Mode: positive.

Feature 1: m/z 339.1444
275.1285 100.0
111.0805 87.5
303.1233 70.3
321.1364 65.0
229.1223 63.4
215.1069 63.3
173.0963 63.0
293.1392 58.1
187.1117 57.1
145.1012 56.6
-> Ion C17H23O7+, likely [M+H]+ of C17H22O7; structure open. Eluted at 294 s.

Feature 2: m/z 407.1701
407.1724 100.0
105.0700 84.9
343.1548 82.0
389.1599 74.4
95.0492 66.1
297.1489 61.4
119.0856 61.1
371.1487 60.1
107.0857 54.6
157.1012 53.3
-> Ion C21H27O8+, likely [M+H]+ of C21H26O8; structure open. Eluted at 308 s.

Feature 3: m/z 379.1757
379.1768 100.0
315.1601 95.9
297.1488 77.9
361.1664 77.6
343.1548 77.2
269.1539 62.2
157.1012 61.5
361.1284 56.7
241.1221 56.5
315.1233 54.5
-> Ion C20H27O7+, likely [M+H]+ of C20H26O7; structure open. Eluted at 329 s.

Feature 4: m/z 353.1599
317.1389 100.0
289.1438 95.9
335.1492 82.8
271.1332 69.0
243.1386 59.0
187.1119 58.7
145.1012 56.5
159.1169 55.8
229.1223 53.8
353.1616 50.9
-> Level 3: related to the [M+H]+ ion of Verrucarol, CC1=CC2OC3CC(O)C(C)(C2(CO)CC1)C31CO1, with +C3H2O3 (+86.0004 Da). That gives C18H24O7 ([M+H]+). The link is tentative. Eluted at 339 s.

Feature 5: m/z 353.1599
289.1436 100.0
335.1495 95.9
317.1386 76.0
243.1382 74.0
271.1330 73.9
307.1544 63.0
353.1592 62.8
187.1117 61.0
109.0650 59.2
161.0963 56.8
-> Ion C18H25O7+, likely [M+H]+ of C18H24O7; structure open. Eluted at 330 s.

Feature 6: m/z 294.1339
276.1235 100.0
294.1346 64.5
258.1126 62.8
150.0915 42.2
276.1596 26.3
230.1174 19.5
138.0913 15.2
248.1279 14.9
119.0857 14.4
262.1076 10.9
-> Ion C15H20NO5+, likely [M+H]+ of C15H19NO5; structure open. Eluted at 257 s.

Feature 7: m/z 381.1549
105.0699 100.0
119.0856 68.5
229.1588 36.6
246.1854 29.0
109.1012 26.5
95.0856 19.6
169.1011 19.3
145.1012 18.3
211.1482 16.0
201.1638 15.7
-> Ion C19H25O8+, likely [M+H]+ of C19H24O8; structure open. Eluted at 321 s.

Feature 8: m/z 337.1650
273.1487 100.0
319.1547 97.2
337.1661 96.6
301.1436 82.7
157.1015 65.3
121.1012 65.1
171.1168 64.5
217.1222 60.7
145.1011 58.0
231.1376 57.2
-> Ion C18H25O6+, likely [M+H]+ of C18H24O6; structure open. Eluted at 331 s.

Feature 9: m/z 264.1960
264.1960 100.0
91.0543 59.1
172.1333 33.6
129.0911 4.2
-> Composition C16H26NO2+; not identified further. Eluted at 295 s.

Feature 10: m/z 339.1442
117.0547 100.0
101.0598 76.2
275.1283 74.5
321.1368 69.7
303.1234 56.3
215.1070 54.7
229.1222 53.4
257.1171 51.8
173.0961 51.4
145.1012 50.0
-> Ion C17H23O7+, likely [M+H]+ of C17H22O7; structure open. Eluted at 282 s.

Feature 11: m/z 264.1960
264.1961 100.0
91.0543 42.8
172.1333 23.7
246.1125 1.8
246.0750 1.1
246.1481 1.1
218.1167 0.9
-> Composition C16H26NO2+; not identified further. Eluted at 262 s.

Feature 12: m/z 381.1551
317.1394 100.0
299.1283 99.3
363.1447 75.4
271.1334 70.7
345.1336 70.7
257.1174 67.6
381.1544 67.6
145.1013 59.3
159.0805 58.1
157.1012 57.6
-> Fragment formulas: 363.1447 C19H23O7+, 317.1394 C18H21O5+, 299.1283 C18H19O4+, 271.1334 C17H19O3+. Ion C19H25O8+, likely [M+H]+ of C19H24O8; structure open. Eluted at 278 s.

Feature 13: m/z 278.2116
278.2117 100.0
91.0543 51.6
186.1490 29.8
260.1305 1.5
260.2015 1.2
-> Ion C17H28NO2+, likely [M]+ of C17H28NO2; structure open. Eluted at 335 s.
Chance of each structure: C[N+](C)(CCCCCCCC(=O)O)Cc1ccccc1 as [M]+ (in silico), p=0.18; 10-(benzylamino)decanoic acid, O=C(O)CCCCCCCCCNCc1ccccc1 as [M+H]+, p=0.04; something else, p=0.78

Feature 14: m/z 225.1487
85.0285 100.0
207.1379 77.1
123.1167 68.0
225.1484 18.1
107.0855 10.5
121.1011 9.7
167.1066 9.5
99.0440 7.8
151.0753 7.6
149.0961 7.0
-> Assigned ions: 207.1379 C13H19O2+, 85.0285 C4H5O2+. Ion C13H21O3+, likely [M+H]+ of C13H20O3; structure open. Eluted at 310 s.

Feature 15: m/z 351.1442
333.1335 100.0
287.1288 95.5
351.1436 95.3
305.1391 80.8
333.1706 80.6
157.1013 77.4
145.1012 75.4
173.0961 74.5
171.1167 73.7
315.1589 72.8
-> Ion C18H23O7+, likely [M+H]+ of C18H22O7; structure open. Eluted at 323 s.

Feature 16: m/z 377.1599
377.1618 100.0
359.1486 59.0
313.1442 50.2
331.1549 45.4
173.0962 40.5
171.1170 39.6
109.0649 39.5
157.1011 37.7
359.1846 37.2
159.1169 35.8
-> Composition C20H25O7+; not identified further. Eluted at 348 s.

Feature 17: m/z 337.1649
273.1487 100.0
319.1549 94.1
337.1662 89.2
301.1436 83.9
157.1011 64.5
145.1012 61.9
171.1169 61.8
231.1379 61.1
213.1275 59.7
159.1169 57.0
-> Ion C18H25O6+, likely [M+H]+ of C18H24O6; structure open. Eluted at 342 s.

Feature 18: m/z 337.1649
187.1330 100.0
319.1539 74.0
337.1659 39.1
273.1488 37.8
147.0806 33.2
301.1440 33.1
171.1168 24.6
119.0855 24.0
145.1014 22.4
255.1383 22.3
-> Main product ions: 319.1539 C18H23O5+, 273.1488 C17H21O3+, 187.1330 C10H19O3+. Ion C18H25O6+, likely [M+H]+ of C18H24O6; structure open. Eluted at 336 s.

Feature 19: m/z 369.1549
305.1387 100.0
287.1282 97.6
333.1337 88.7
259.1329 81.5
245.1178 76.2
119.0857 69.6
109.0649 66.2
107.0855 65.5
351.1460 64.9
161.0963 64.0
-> Fragments: 333.1337 C18H21O6+, 305.1387 C17H21O5+, 287.1282 C17H19O4+, 259.1329 C16H19O3+, 245.1178 C15H17O3+, 119.0857 C9H11+. Ion C18H25O8+, likely [M+H]+ of C18H24O8; structure open. Eluted at 306 s.

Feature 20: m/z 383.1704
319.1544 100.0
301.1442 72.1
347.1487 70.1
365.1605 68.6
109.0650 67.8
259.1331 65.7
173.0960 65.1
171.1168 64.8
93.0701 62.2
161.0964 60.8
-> Ion C19H27O8+, likely [M+H]+ of C19H26O8; structure open. Eluted at 340 s.

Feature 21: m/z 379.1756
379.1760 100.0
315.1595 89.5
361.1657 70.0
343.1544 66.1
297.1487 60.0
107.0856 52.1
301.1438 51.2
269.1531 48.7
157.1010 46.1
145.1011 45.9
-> Ion C20H27O7+, likely [M+H]+ of C20H26O7; structure open. Eluted at 347 s.

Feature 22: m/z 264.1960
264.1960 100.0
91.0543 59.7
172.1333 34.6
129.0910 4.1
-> Assigned ions: 172.1333 C9H18NO2+, 129.0910 C7H13O2+, 91.0543 C7H7+. Composition C16H26NO2+; not identified further. Eluted at 290 s.

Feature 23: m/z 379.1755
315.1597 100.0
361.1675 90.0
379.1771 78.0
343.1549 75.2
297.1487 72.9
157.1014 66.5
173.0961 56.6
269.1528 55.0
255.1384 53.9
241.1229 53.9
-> Peaks explained: 343.1549 C20H23O5+, 315.1597 C19H23O4+, 297.1487 C19H21O3+, 157.1014 C12H13+. Ion C20H27O7+, likely [M+H]+ of C20H26O7; structure open. Eluted at 323 s.

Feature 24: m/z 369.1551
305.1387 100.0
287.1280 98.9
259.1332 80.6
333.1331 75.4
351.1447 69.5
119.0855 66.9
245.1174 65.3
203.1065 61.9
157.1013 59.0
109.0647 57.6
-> Fragment formulas: 305.1387 C17H21O5+, 287.1280 C17H19O4+. Ion C18H25O8+, likely [M+H]+ of C18H24O8; structure open. Eluted at 312 s.

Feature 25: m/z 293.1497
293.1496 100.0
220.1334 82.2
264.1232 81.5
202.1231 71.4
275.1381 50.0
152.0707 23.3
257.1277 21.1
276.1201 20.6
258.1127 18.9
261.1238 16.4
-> Ion C15H21N2O4+, likely [M+H]+ of C15H20N2O4; structure open. Eluted at 255 s.

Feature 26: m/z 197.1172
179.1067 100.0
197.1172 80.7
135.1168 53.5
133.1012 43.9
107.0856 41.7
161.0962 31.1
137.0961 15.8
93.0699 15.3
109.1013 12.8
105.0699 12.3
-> C11H16O3, seen as [M+H]+. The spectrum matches Loliolide, CC1(C)CC(O)CC2(C)OC(=O)C=C12 (MSI level 2). Eluted at 300 s.

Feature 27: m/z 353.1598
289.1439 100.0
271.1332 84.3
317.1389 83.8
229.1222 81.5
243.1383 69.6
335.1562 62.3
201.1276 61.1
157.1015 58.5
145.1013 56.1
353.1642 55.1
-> Unassigned. Eluted at 319 s.

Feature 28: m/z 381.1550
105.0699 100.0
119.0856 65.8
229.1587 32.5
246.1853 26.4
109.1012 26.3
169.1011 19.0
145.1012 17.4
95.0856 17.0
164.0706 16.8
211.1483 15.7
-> Ion C19H25O8+, likely [M+H]+ of C19H24O8; structure open. Eluted at 315 s.

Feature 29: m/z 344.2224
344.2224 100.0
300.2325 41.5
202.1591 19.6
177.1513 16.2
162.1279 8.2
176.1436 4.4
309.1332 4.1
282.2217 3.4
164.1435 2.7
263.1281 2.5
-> Composition C21H30NO3+; not identified further. Eluted at 309 s.

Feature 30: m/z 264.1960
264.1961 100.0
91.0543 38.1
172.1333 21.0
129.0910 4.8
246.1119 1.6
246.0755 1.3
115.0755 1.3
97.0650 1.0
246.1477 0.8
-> Composition C16H26NO2+; not identified further. Eluted at 267 s.

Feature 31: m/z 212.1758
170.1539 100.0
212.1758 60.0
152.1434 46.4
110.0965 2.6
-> Ion C11H22N3O+, likely [M+H]+ of C11H21N3O; structure open. Eluted at 336 s.

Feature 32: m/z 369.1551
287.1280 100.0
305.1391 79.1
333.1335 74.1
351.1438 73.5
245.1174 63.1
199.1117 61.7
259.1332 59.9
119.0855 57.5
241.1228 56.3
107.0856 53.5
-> Ion C18H25O8+, likely [M+H]+ of C18H24O8; structure open. Eluted at 280 s.

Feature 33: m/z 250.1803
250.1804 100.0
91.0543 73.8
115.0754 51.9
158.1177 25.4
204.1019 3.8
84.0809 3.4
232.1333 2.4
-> Fragment formulas: 158.1177 C8H16NO2+, 115.0754 C6H11O2+, 91.0543 C7H7+, 84.0809 C5H10N+. Ion C15H24NO2+, likely [M]+ of C15H24NO2; structure open. Eluted at 253 s.
Chance of each structure for C15H24NO2 [M]+: COC(=O)CCCC[N+](C)(C)Cc1ccccc1 (in silico), p=0.08; C[N+](C)(CCCCCC(=O)O)Cc1ccccc1 (in silico), p=0.03; benzyl-dimethyl-(3-propanoyloxypropyl)azanium, CCC(=O)OCCC[N+](C)(C)Cc1ccccc1, p=0.03; something else, p=0.86

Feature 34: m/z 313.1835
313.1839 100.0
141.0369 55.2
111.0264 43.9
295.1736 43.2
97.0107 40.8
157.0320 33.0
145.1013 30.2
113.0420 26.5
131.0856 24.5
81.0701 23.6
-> Ion formula probably C17H29O3S+. Eluted at 271 s.

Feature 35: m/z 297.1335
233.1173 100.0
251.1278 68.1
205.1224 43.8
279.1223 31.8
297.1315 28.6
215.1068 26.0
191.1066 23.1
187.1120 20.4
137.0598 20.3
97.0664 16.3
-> Assigned ions: 251.1278 C14H19O4+, 233.1173 C14H17O3+, 205.1224 C13H17O2+. Level 3: related to the [M+H]+ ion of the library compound, CC(C(=O)O)=C1CCC2(C)CCC(=O)C(C)C2C1=O, with +O2 (+31.9898 Da). Formula C15H20O6, [M+H]+. The link is tentative. Eluted at 279 s.

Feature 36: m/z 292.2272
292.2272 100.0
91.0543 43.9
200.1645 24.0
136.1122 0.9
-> Fragments: 200.1645 C11H22NO2+, 91.0543 C7H7+. Ion C18H30NO2+, likely [M]+ of C18H30NO2; structure open. Eluted at 345 s.
Chance of each structure for C18H30NO2 [M]+: C[N+](C)(CCCCCCCCC(=O)O)Cc1ccccc1 (in silico), p=0.21; something else, p=0.79

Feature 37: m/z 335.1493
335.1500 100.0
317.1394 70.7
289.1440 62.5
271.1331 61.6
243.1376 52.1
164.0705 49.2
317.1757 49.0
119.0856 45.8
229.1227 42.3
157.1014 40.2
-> Composition C18H23O6+; not identified further. Eluted at 340 s.

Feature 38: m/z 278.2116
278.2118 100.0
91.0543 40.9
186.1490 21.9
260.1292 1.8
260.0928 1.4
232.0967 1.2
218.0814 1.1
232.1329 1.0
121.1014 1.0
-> Ion C17H28NO2+, likely [M]+ of C17H28NO2; structure open. Eluted at 303 s.
Chance of each structure: C[N+](C)(CCCCCCCC(=O)O)Cc1ccccc1 as [M]+ (in silico), p=0.18; 10-(benzylamino)decanoic acid, O=C(O)CCCCCCCCCNCc1ccccc1 as [M+H]+, p=0.04; something else, p=0.78

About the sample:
Source given for the study: environmental samples
Mass spectrometer: Q Exactive
Sample: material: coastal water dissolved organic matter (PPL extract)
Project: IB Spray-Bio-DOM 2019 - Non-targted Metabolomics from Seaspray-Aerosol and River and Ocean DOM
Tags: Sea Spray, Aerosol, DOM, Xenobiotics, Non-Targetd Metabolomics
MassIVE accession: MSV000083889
